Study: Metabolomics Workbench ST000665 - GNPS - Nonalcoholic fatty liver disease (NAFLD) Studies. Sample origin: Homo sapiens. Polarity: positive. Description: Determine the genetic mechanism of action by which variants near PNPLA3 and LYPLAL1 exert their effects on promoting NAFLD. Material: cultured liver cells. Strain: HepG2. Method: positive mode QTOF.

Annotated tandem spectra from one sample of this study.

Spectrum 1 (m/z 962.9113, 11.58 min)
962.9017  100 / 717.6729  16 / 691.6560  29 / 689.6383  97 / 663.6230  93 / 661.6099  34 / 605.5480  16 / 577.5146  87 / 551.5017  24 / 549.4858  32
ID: Level 3: TG 58:1 | C61H116O6 | [M+NH4]+.
Fragment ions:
549.4858 C35H65O4+
551.5017 C35H67O4+
605.5480 C39H73O4+
661.6099 C43H81O4+
717.6729 C47H89O4+
962.9017 C61H120NO6+ (precursor)

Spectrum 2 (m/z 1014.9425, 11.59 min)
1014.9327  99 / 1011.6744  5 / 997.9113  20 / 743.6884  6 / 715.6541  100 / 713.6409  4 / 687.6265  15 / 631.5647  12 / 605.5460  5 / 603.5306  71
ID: Lipid: TG 62:3 (C65H120O6, [M+NH4]+). Sum composition; the individual chains are not resolved.
Fragment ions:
631.5647 C41H75O4+
687.6265 C45H83O4+
713.6409 C47H85O4+
743.6884 C49H91O4+
997.9113 C65H121O6+
1014.9327 C65H124NO6+ (precursor)

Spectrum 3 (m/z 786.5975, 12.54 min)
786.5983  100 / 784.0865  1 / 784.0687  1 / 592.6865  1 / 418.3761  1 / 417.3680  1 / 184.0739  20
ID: phosphatidylcholine; PC 36:2; C44H84NO8P; [M+H]+. Sum composition; the individual chains are not resolved.
Fragment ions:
184.0739 C5H15NO4P+
786.5983 C44H85NO8P+ (precursor)

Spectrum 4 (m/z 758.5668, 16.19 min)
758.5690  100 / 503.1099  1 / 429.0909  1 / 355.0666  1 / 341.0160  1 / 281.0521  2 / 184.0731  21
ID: PC 34:2, C42H80NO8P, [M+H]+; phosphatidylcholine by its class-specific fragments. Only the total of carbons and double bonds is known.
Fragment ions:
184.0731 C5H15NO4P+
758.5690 C42H81NO8P+ (precursor)
